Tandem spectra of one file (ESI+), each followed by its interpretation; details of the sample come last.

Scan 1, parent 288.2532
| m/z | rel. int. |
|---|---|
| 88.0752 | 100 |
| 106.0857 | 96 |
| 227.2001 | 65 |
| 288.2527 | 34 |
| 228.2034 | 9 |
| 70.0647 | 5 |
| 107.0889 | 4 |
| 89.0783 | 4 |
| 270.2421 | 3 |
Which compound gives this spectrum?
Fragment formulas: 227.2001 C14H27O2+, 106.0857 C4H12NO2+, 88.0752 C4H10NO+. Neutral formula C16H33NO3 ([M+H]+); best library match Lauryl diethanolamide, SMILES C(O)CN(CCO)C(=O)CCCCCCCCCCC. Branching and double-bond position are not determined by this spectrum. (Lipids and lipid-like molecules / Fatty Acyls). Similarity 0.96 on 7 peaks. tR 8.6 min.

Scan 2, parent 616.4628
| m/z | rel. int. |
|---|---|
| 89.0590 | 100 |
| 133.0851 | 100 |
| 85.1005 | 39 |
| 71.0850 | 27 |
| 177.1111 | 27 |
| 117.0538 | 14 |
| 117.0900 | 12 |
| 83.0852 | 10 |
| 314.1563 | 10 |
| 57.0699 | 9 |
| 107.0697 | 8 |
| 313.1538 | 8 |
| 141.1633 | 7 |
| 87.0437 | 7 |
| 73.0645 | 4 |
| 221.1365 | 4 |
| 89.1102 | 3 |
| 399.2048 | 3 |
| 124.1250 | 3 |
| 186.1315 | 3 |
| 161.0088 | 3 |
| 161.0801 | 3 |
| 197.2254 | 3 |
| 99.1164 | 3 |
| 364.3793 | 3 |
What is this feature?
Ion C30H66NO11+, likely [M+NH4]+ of C30H62O11; structure open. Class: Organooxygen compounds. tR 9.2 min.
Candidates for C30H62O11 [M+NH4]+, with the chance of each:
CCCCCCCCCCOCCOCCOCCOCCOCCOCCOCCOCCOCCOCCO (46%)
other (54%)

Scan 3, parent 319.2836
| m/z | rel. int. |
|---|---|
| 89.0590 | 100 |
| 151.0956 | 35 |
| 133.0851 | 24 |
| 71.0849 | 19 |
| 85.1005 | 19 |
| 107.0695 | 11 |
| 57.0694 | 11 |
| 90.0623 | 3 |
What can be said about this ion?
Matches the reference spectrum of Triethylene Glycol Monododecyl Ether. Formula C18H38O4, ion [M+H]+, structure CCCCCCCCCCCCOCCOCCOCCO. Chain isomers are possible. tR 8.9 min.

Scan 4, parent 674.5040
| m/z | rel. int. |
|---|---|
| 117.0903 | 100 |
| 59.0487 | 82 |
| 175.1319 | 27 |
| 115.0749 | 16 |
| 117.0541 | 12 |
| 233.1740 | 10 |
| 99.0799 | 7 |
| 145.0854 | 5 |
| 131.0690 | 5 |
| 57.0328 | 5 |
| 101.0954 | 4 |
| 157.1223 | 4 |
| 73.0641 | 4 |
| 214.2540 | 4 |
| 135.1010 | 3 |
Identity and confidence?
C33H68O12, seen as [M+NH4]+; assigned to PPG (11), CC(O)COC(C)COC(C)COC(C)COC(C)COC(C)COC(C)COC(C)COC(C)COC(C)COC(C)CO. tR 8.7 min.
Candidates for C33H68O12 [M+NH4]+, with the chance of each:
PPG (11), CC(O)COC(C)COC(C)COC(C)COC(C)COC(C)COC(C)COC(C)COC(C)COC(C)COC(C)CO (91%)
other (9%)

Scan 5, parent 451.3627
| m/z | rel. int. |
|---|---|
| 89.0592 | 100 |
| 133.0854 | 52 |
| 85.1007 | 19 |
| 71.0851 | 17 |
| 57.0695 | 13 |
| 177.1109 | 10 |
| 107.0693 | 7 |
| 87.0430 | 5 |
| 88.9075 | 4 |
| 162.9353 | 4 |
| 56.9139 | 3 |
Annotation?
Assigned ions: 85.1007 C6H13+, 71.0851 C5H11+. Ion formula C24H51O7+; adduct and structure open. Class: Organooxygen compounds. tR 9.5 min.

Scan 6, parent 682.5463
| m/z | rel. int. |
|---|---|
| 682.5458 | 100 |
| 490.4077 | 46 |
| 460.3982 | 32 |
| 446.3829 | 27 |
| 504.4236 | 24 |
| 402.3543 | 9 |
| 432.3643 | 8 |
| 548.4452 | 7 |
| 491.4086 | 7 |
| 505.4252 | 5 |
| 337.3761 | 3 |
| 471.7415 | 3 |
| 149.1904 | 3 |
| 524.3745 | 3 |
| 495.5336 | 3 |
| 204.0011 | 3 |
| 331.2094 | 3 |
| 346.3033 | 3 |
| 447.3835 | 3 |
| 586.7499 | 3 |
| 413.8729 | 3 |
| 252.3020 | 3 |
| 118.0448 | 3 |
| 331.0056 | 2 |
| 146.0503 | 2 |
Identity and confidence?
Unassigned. tR 9.0 min.

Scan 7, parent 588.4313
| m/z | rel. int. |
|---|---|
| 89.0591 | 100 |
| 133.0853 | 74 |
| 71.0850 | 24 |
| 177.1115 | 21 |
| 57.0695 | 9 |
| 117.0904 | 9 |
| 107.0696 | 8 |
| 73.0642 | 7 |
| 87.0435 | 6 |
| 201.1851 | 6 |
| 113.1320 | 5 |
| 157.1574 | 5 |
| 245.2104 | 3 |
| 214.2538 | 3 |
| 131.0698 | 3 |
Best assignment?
Fragments: 133.0853 C6H13O3+, 89.0591 C4H9O2+. Ion C28H62NO11+, likely [M+NH4]+ of C28H58O11; structure open. Class: Organooxygen compounds. tR 8.6 min.
Candidates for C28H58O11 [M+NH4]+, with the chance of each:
CCCCCCCCOCCOCCOCCOCCOCCOCCOCCOCCOCCOCCO (50%)
CCCCC(CC)COCCOCCOCCOCCOCCOCCOCCOCCOCCOCCO (6%)
other (44%)

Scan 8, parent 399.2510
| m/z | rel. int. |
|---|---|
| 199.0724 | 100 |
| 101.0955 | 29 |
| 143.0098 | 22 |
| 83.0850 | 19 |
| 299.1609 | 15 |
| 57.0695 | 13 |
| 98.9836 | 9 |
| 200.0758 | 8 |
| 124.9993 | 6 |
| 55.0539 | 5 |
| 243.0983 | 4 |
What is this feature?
Peaks explained: 199.0724 C6H16O5P+, 143.0098 C2H8O5P+, 101.0955 C6H13O+, 83.0850 C6H11+. Putatively Tri(butoxyethyl)phosphate (C18H39O7P, [M+H]+): CCCCOCCOP(=O)(OCCOCCCC)OCCOCCCC. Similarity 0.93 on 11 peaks. tR 9.6 min.

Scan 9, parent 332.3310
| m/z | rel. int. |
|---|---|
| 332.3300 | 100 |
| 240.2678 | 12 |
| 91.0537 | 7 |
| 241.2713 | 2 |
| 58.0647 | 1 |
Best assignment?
Peaks explained: 240.2678 C16H34N+, 91.0537 C7H7+, 58.0647 C3H8N+. [M]+ of C23H42N: Benzyl-dimethyl-tetradecylammonium, CCCCCCCCCCCCCC[N+](C)(C)Cc1ccccc1, or an isomer much like it. Class: Benzene and substituted derivatives. tR 9.4 min.
Candidates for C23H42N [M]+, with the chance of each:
Benzyl-dimethyl-tetradecylammonium, CCCCCCCCCCCCCC[N+](C)(C)Cc1ccccc1 (95%)
other (5%)

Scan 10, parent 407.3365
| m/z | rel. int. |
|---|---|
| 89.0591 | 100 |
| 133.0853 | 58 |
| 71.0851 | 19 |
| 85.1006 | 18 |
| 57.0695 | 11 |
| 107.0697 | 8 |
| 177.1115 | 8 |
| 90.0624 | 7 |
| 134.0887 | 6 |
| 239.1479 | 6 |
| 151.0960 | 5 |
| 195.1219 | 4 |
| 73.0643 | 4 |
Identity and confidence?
Putatively Laureth-5 (C22H46O6, [M+H]+): CCCCCCCCCCCCOCCOCCOCCOCCOCCO Chain isomers are possible. tR 9.3 min.

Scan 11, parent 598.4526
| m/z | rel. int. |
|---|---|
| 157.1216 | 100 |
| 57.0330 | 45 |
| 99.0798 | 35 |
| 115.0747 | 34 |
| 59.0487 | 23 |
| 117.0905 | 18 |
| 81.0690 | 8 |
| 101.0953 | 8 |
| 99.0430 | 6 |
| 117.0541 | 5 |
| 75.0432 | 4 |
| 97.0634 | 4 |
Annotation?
Ion C30H64NO10+, likely [M+NH4]+ of C30H60O10; structure open. Class: Organooxygen compounds. tR 9.5 min.
Candidates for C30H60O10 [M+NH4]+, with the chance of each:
C=CCOCC(C)OCC(C)OCC(C)OCC(C)OCC(C)OCC(C)OCC(C)OCC(C)OCC(C)O (in silico) (18%)
C=CCOC(C)COC(C)COC(C)COC(C)COC(C)COC(C)COC(C)COC(C)COC(C)CO (in silico) (5%)
other (77%)

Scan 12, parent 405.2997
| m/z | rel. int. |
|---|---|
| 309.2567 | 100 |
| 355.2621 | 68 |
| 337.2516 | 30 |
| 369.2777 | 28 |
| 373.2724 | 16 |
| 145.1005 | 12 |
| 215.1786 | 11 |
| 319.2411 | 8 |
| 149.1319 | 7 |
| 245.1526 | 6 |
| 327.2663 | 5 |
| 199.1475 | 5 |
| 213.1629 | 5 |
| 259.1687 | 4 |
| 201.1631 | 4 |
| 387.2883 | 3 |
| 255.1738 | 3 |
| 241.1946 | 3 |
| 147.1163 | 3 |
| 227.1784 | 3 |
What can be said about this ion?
Main product ions: 355.2621 C24H35O2+, 309.2567 C23H33+. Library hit: methyl (3alpha)-3-hydroxy-12-oxocholan-24-oate; C25H40O4; [M+H]+; COC(=O)CCC(C)C1CCC2C3CCC4CC(O)CCC4(C)C3CC(=O)C12C. Stereochemistry is not determined. Compound class: Steroids and steroid derivatives. tR 9.5 min.

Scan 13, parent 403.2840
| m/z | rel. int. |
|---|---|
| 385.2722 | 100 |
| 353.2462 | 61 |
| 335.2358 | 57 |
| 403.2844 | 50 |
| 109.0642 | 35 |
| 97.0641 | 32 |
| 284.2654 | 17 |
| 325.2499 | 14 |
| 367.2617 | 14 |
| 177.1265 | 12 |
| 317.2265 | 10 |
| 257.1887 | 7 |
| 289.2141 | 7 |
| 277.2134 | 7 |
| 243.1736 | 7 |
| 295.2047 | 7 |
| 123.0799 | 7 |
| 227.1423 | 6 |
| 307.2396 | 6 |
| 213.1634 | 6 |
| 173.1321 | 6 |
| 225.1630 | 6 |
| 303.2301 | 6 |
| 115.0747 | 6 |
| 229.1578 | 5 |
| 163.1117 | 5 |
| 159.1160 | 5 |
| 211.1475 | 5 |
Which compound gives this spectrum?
Fragment formulas: 385.2722 C25H37O3+, 367.2617 C25H35O2+, 353.2462 C24H33O2+, 335.2358 C24H31O+, 109.0642 C7H9O+, 97.0641 C6H9O+. Ion formula C25H39O4+; adduct and structure open. Class: Steroids and steroid derivatives. tR 9.3 min.

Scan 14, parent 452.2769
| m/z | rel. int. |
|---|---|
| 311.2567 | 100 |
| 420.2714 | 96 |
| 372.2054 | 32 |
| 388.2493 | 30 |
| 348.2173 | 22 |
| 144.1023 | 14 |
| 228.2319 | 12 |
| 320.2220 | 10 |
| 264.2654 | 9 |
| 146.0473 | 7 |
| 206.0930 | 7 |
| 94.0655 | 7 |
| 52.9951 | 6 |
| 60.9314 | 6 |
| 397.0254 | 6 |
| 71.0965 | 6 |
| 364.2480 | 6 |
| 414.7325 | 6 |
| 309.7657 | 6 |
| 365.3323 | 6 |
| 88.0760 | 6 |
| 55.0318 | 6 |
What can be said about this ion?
Fragments: 311.2567 C19H35O3+, 228.2319 C14H30NO+, 206.0930 C8H17NO3P+. [M+H]+ of LPE 16:1, C21H42NO7P (rule-based lipid annotation). tR 8.9 min.

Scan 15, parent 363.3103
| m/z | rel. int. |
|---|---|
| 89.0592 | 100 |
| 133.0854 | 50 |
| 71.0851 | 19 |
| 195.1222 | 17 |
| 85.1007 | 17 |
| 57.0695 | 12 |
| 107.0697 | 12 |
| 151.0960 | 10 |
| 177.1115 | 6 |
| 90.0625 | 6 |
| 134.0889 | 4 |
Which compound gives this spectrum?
Formula C20H42O5, ion [M+H]+. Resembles 3,6,9,12-Tetraoxatetracosan-1-ol (CCCCCCCCCCCCOCCOCCOCCOCCO) but not peak for peak; possibly an isomer. Branching and double-bond position are not determined by this spectrum. tR 9.0 min.

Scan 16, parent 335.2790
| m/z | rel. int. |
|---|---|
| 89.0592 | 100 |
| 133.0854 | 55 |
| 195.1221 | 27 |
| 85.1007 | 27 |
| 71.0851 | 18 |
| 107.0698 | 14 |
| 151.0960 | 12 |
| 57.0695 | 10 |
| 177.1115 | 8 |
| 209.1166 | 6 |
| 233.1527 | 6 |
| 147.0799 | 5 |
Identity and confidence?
Fragment formulas: 195.1221 C8H19O5+, 151.0960 C6H15O4+, 107.0698 C4H11O3+, 85.1007 C6H13+, 71.0851 C5H11+, 57.0695 C4H9+. Ion C18H39O5+, likely [M+H]+ of C18H38O5; structure open. Class: Organooxygen compounds. tR 9.5 min.
Candidates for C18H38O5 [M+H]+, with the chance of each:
2-[2-[2-(2-decoxyethoxy)ethoxy]ethoxy]ethanol, CCCCCCCCCCOCCOCCOCCOCCO (30%)
2-[2-[2-[2-(3-methylnonoxy)ethoxy]ethoxy]ethoxy]ethanol, CCCCCCC(C)CCOCCOCCOCCOCCO (7%)
2-[2-[2-[2-(8-methylnonoxy)ethoxy]ethoxy]ethoxy]ethanol, CC(C)CCCCCCCOCCOCCOCCOCCO (6%)
2-[2-[2-[2-(7-methylnonoxy)ethoxy]ethoxy]ethoxy]ethanol, CCC(C)CCCCCCOCCOCCOCCOCCO (3%)
other (54%)

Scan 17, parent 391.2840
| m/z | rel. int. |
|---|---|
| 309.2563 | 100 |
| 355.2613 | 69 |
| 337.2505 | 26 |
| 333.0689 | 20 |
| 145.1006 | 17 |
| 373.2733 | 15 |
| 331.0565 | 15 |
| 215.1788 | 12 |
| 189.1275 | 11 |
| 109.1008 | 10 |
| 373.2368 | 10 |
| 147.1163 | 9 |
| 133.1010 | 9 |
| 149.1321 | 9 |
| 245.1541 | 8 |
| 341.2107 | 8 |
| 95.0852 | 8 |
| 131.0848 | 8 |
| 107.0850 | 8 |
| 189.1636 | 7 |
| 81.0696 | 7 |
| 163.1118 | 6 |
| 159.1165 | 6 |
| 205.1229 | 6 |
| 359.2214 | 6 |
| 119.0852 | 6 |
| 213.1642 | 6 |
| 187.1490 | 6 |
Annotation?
Ion C24H39O4+, likely [M+H]+ of C24H38O4; structure open. tR 8.4 min.
Candidates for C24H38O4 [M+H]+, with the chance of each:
12-Ketolithocholic acid, CC(CCC(=O)O)C1CCC2C3CCC4CC(O)CCC4(C)C3CC(=O)C12C (14%)
7beta-Hydroxy-12-oxo-5beta-cholan-24-oic Acid, CC(CCC(=O)O)C1CCC2C3C(O)CC4CCCCC4(C)C3CC(=O)C12C (5%)
CC(CC(O)C(=O)O)C1CCC2C3CCC4CCCCC4(C)C3CC(=O)C12C (3%)
other (78%)

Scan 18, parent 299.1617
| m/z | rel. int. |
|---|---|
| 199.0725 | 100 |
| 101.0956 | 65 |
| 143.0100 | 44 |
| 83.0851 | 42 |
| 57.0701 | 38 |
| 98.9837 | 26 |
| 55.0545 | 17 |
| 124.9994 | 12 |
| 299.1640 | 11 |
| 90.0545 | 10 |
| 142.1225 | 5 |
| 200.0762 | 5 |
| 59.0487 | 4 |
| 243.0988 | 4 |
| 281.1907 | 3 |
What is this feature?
[M+H]+ of C12H27O6P. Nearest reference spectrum Bis(2-butoxyethyl) hydrogen phosphate, C(COP(=O)(O)OCCOCCCC)OCCCC; the fit is partial, so an isomer is as likely. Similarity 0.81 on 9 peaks. tR 9.6 min.

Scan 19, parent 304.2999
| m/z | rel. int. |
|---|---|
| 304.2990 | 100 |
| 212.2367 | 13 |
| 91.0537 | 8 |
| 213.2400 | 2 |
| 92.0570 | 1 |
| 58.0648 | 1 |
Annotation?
[M]+ of C21H38N: Benzododecinium, CCCCCCCCCCCC[N+](C)(C)Cc1ccccc1, or an isomer much like it. tR 9.0 min.
Candidates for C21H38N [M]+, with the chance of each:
Benzododecinium, CCCCCCCCCCCC[N+](C)(C)Cc1ccccc1 (93%)
other (7%)

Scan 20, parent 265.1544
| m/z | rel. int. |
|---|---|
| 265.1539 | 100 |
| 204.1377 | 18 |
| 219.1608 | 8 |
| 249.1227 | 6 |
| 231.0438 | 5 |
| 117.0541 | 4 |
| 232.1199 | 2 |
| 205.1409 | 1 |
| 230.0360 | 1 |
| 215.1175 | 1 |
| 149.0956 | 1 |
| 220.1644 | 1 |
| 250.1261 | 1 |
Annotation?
Ion formula C14H21N2O3+; adduct and structure open. tR 8.5 min.

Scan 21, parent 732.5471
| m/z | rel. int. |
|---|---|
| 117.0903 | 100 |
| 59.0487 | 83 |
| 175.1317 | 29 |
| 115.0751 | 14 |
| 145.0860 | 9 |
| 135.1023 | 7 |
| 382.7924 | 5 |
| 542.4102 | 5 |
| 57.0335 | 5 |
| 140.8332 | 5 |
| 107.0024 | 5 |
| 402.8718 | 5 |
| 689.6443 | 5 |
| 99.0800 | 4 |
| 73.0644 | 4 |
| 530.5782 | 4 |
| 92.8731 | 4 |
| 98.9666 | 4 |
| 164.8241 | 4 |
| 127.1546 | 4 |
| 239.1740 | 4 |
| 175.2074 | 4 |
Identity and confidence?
C36H74O13, seen as [M+NH4]+; assigned to PPG (12), CC(O)COC(C)COC(C)COC(C)COC(C)COC(C)COC(C)COC(C)COC(C)COC(C)COC(C)COC(C)CO. Class: Organooxygen compounds. tR 9.0 min.
Candidates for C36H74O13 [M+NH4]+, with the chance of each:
PPG (12), CC(O)COC(C)COC(C)COC(C)COC(C)COC(C)COC(C)COC(C)COC(C)COC(C)COC(C)COC(C)CO (91%)
other (9%)

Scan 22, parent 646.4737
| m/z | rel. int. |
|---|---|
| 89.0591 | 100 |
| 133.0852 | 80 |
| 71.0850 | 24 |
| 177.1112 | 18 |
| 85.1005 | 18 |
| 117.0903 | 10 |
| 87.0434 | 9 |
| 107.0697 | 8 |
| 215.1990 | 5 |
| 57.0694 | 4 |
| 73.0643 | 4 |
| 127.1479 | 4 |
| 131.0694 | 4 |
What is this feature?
Ion C31H68NO12+, likely [M+NH4]+ of C31H64O12; structure open. tR 9.1 min.
Candidates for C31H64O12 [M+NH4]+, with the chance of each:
CCCCCCCCCOCCOCCOCCOCCOCCOCCOCCOCCOCCOCCOCCO (45%)
other (55%)

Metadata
Source given for the study: environmental samples
Acquired on: LTQ Orbitrap Elite
Sample: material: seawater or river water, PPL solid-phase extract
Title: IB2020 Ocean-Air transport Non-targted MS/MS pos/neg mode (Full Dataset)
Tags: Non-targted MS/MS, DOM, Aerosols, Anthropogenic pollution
